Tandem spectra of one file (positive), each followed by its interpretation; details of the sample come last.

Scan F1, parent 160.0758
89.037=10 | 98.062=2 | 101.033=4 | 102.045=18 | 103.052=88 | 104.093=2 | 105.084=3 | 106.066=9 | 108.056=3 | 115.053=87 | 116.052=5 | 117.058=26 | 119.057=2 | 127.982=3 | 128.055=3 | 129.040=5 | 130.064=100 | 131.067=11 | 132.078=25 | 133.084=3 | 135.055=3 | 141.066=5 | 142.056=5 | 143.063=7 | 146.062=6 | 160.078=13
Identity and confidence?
Composition C10H10NO+; not identified further. Confidence 0.92. Elutes at 2.2 min.
Peak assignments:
- 89.037 C7H5+ (C3H5NO lost)
- 103.052 C8H7+ (C2H3NO lost)
- 106.066 C7H8N+ (C3H2O lost)
- 115.053 C9H7+ (CH3NO lost)
- 130.064 C9H8N+ (CH2O lost)
- 132.078 C9H10N+ (CO lost)

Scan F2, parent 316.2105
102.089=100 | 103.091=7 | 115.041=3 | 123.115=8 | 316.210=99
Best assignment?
C16H30NO5+; most likely C16H29NO5 as [M+H]+. No structure assigned. Likely class: Fatty Acyls. Confidence 0.90. Elutes at 5.7 min.
Peak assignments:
- 102.089 C5H12NO+
- 123.115 C9H15+
- 316.210 precursor
Possible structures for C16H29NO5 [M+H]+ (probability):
- 0.11 COC(=O)CCC(=O)OCCN1C(C)(C)CC(O)CC1(C)C
- 0.03 CC1(C)CC(OC(=O)CCCC(=O)O)CC(C)(C)N1CCO (in silico)
- 0.03 COC(=O)CCC(=O)OC1CC(C)(C)N(CCO)C(C)(C)C1 (in silico)
- 0.83 something else

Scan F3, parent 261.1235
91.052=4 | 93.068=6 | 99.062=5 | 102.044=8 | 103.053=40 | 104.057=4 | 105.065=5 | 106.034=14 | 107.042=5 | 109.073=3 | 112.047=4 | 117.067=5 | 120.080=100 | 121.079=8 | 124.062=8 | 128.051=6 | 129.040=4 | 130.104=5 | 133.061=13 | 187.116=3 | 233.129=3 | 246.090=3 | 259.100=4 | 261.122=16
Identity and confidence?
C14H17N2O3+; most likely C14H16N2O3 as [M+H]+. No structure assigned. Likely class: Carboxylic acids and derivatives. Confidence 0.93. Elutes at 6.8 min.
Peak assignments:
- 93.068 C7H9+
- 103.053 C8H7+
- 105.065 C3H9N2O2+
- 117.067 C4H9N2O2+
- 120.080 C8H10N+
- 133.061 C4H9N2O3+
- 261.122 precursor

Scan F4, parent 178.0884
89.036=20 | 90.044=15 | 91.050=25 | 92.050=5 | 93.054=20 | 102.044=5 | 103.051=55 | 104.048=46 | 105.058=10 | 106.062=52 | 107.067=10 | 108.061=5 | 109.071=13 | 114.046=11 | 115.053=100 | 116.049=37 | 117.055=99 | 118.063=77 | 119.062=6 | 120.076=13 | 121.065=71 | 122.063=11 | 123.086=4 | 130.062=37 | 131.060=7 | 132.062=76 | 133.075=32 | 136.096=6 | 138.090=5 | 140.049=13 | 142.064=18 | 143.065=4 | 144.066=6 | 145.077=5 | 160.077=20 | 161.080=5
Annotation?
C10H12NO2+; most likely C10H11NO2 as [M+H]+. No structure assigned. Confidence 0.93. Elutes at 7.1 min.
Peak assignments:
- 104.048 C7H6N+ (C3H6O2 lost)
- 115.053 C9H7+ (CH5NO2 lost)
- 116.049 C8H6N+ (C2H6O2 lost)
- 118.063 C8H8N+ (C2H4O2 lost)
- 121.065 C8H9O+ (C2H3NO lost)
- 142.064 C10H8N+ (2 H2O lost)

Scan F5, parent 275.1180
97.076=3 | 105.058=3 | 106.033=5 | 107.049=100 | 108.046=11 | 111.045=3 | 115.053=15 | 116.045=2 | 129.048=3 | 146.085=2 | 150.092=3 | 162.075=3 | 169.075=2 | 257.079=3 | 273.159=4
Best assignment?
Composition C18H15N2O+; not identified further. Another ion of the same compound would help confirm this. Confidence 0.92. Elutes at 8.7 min.
Peak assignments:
- 107.049 C7H7O+
- 115.053 C9H7+

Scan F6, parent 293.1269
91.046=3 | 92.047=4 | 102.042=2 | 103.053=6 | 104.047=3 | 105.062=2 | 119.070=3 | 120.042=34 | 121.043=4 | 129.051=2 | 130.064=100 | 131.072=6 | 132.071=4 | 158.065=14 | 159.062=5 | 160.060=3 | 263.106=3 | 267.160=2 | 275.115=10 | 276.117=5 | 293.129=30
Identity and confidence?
C18H17N2O2+; most likely C18H16N2O2 as [M+H]+. No structure assigned. Confidence 0.96. Elutes at 8.7 min.
Peak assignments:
- 92.047 C6H6N+
- 103.053 C8H7+
- 120.042 C7H6NO+
- 130.064 C9H8N+
- 275.115 C18H15N2O+ (H2O lost)
- 293.129 precursor

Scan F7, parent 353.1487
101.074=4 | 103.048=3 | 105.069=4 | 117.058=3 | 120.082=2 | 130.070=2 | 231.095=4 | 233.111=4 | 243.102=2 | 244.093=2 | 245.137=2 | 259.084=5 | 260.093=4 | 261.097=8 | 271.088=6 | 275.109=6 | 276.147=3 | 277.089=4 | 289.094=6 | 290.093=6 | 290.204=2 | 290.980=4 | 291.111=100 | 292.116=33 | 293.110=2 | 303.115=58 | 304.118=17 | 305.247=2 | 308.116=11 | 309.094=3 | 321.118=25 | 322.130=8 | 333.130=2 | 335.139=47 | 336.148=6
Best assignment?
C20H21N2O4+; most likely C20H20N2O4 as [M+H]+. No structure assigned. Confidence 0.94. Elutes at 8.8 min.
Peak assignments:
- 105.069 C8H9+
- 259.084 C17H11N2O+ (C3H10O3 lost)
- 271.088 C18H11N2O+ (C2H10O3 lost)
- 289.094 C18H13N2O2+ (C2H8O2 lost)
- 291.111 C18H15N2O2+ (C2H6O2 lost)
- 321.118 C19H17N2O3+ (CH4O lost)
- 335.139 C20H19N2O3+ (H2O lost)

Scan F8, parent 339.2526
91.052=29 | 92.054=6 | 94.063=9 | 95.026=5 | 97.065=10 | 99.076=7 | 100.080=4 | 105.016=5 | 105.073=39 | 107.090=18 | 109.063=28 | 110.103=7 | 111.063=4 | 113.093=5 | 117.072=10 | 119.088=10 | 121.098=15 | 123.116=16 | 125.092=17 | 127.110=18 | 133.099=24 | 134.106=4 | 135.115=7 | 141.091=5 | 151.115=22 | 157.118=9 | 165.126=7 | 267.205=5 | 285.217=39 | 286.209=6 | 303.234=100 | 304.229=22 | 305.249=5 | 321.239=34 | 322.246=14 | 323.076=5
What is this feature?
Composition C20H35O4+; not identified further. Confidence 0.99. Elutes at 13.7 min.
Peak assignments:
- 91.052 C7H7+
- 97.065 C6H9O+
- 109.063 C7H9O+
- 123.116 C9H15+
- 127.110 C8H15O+
- 133.099 C10H13+
- 135.115 C10H15+
- 141.091 C8H13O2+
- 165.126 C11H17O+
- 285.217 C20H29O+ (3 H2O lost)
- 303.234 C20H31O2+ (2 H2O lost)
- 321.239 C20H33O3+ (H2O lost)

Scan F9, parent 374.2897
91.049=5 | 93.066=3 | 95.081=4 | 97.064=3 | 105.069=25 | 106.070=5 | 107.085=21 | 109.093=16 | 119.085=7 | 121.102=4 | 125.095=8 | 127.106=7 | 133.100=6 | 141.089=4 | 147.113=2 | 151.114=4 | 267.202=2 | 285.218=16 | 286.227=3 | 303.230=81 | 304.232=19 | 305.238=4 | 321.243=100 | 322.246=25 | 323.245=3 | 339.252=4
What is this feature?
C20H40NO5+; most likely C20H36O5 as [M+NH4]+. No structure assigned. Confidence 0.97. Elutes at 13.9 min.
Peak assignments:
- 105.069 C8H9+
- 107.085 C8H11+
- 119.085 C9H11+
- 121.102 C9H13+
- 125.095 C8H13O+
- 133.100 C10H13+
- 285.218 C20H29O+ (H11NO4 lost)
- 303.230 C20H31O2+ (H9NO3 lost)
- 321.243 C20H33O3+ (2 H2O + NH3 lost)
Possible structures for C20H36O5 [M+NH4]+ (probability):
- 0.30 13,14-dihydro Prostaglandin E1, CCCCCC(O)CCC1C(O)CC(=O)C1CCCCCCC(=O)O
- 0.70 something else

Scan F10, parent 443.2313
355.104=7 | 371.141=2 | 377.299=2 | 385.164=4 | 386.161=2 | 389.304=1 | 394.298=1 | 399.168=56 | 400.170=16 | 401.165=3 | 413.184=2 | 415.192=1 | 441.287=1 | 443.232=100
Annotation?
Composition C28H31N2O3+; not identified further. Likely class: Benzopyrans. Confidence 1.00. Elutes at 16.1 min.
Peak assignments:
- 399.168 C25H23N2O3+ (C3H8 lost)
- 443.232 precursor

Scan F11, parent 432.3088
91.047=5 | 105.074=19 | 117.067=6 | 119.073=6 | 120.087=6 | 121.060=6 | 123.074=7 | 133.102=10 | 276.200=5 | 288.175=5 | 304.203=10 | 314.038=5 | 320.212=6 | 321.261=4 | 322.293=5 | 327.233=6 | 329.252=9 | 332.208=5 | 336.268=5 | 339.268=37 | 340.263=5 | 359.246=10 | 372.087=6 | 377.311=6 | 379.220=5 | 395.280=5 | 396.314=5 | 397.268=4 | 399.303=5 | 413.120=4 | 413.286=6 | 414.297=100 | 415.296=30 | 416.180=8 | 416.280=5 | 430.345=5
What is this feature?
Composition C26H42NO4+; not identified further. Confidence 0.95. Elutes at 16.8 min.
Peak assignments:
- 133.102 C10H13+
- 327.233 C22H31O2+
- 336.268 C24H34N+ (C2H8O4 lost)
- 339.268 C24H35O+ (C2H7NO3 lost)
- 340.263 C23H34NO+ (C3H8O3 lost)
- 397.268 C26H37O3+ (H2O + NH3 lost)
- 414.297 C26H40NO3+ (H2O lost)
- 416.280 C25H38NO4+ (CH4 lost)

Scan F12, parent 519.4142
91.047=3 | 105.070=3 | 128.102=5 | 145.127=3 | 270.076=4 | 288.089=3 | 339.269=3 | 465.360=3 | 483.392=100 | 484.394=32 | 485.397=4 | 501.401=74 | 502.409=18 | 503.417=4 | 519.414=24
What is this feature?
C31H55N2O4+; most likely C31H54N2O4 as [M+H]+. No structure assigned. Likely class: Steroids and steroid derivatives. Confidence 0.96. Elutes at 17.8 min.
Peak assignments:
- 483.392 C31H51N2O2+ (2 H2O lost)
- 501.401 C31H53N2O3+ (H2O lost)
- 519.414 precursor
Possible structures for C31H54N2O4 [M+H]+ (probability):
- 0.16 CC(=O)NCCCCCNC(=O)CCC(C)C1CCC2C3CCC4CC(O)CCC4(C)C3CC(O)C12C (in silico)
- 0.84 something else

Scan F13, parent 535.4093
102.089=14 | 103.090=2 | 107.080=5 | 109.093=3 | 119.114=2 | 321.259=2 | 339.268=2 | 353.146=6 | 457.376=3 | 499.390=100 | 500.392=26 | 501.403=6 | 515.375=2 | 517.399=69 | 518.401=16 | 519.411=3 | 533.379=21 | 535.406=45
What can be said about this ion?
C31H55N2O5+; most likely C31H54N2O5 as [M+H]+. No structure assigned. Likely class: Steroids and steroid derivatives. Confidence 0.90. Elutes at 18.0 min.
Peak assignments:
- 102.089 C5H12NO+
- 107.080 C3H11N2O2+
- 499.390 C31H51N2O3+ (2 H2O lost)
- 517.399 C31H53N2O4+ (H2O lost)
- 535.406 precursor
Possible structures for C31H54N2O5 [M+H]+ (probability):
- 0.06 CC(=O)N(O)CCCCCNC(=O)CCC(C)C1CCC2C3C(O)CC4CC(O)CCC4(C)C3CCC12C (in silico)
- 0.05 CC(=O)N(O)CCCCCNC(=O)CCC(C)C1CCC2C3CCC4CC(O)CCC4(C)C3CC(O)C12C (in silico)
- 0.89 something else

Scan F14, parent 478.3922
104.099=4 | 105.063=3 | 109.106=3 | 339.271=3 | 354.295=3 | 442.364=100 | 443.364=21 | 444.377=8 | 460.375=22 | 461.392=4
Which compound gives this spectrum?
Composition C29H52NO4+; not identified further. Confidence 0.91. Elutes at 18.2 min.
Peak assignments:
- 442.364 C29H48NO2+ (2 H2O lost)
- 460.375 C29H50NO3+ (H2O lost)

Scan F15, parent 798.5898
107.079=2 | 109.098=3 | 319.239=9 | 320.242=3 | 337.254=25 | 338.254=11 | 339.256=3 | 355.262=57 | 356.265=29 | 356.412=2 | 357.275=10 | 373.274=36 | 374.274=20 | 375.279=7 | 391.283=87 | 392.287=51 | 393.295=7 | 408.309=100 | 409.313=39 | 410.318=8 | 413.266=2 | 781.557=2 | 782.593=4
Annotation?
Composition C48H80NO8+; not identified further. Another ion of the same compound would help confirm this. Confidence 0.95. Elutes at 18.3 min.
Peak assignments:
- 319.239 C24H31+
- 355.262 C24H35O2+
- 357.275 C24H37O2+
- 373.274 C24H37O3+
- 391.283 C24H39O4+
- 393.295 C24H41O4+
- 408.309 C24H42NO4+

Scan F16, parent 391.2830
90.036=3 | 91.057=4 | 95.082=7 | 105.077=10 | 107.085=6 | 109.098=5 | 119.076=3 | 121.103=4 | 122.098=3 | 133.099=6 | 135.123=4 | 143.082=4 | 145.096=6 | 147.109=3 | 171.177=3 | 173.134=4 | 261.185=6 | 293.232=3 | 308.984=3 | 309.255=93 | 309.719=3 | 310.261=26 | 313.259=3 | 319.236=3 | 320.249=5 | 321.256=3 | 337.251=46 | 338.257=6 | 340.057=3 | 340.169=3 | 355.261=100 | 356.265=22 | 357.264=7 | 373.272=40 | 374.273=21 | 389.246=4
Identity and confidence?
C24H38O4, [M+H]+: 12-Ketolithocholic acid or an isomer (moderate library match). CC(CCC(=O)O)C1CCC2C3CCC4CC(O)CCC4(C)C3CC(=O)C12C. (Lipids and lipid-like molecules > Steroids and steroid derivatives). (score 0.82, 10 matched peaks). Elutes at 18.7 min.
Peak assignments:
- 261.185 C17H25O2+
- 309.255 C23H33+ (CH6O4 lost)
- 337.251 C24H33O+ (3 H2O lost)
- 355.261 C24H35O2+ (2 H2O lost)
- 373.272 C24H37O3+ (H2O lost)

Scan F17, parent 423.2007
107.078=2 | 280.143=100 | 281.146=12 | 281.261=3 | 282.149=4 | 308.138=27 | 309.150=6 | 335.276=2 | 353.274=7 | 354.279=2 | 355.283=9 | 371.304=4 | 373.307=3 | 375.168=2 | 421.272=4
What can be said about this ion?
C23H27N4O4+; most likely C23H26N4O4 as [M+H]+. No structure assigned. Likely class: Carboxylic acids and derivatives. Confidence 0.92. Elutes at 19.0 min.
Peak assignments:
- 280.143 C17H18N3O+
- 308.138 C18H18N3O2+
- 309.150 C20H21O3+
Possible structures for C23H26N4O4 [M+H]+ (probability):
- 0.18 CCC(C)C(NC(=O)c1cc2c(cn1)[nH]c1ccccc12)C(=O)N1CCCC1C(=O)O
- 0.15 CC(C)CC(NC(=O)c1cc2c(cn1)[nH]c1ccccc12)C(=O)N1CCCC1C(=O)O
- 0.67 something else

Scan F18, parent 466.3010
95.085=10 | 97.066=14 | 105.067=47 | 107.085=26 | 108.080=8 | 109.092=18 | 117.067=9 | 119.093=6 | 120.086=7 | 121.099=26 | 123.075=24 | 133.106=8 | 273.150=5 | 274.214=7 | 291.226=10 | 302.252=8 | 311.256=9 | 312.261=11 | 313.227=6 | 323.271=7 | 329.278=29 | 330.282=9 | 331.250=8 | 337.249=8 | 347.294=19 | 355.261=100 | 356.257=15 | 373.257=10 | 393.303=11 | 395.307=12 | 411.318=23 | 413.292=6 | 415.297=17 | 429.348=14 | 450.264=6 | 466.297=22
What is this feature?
Composition C26H44NO4S+; not identified further. Another ion of the same compound would help confirm this. Confidence 0.91. Elutes at 19.7 min.
Peak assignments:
- 95.085 C7H11+
- 97.066 C6H9O+
- 107.085 C8H11+
- 108.080 C7H10N+
- 121.099 C9H13+
- 133.106 C7H17S+
- 274.214 C18H28NO+
- 302.252 C17H36NOS+
- 311.256 C19H35O3+
- 323.271 C24H35+
- 337.249 C24H33O+
- 373.257 C24H37OS+ (C2H7NO3 lost)
- 450.264 C25H40NO4S+ (CH4 lost)
- 466.297 precursor

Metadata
Source: Bacteria (unidentified marine isolate)
Instrument: micrOTOF-Q II
Insecticidal activity class: C
Material: bacterial culture extract
Extract: ethyl acetate
Medium: A1 liquid medium
Method: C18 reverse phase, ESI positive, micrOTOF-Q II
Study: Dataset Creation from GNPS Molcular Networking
Keywords: Marine, Bacteria
Repository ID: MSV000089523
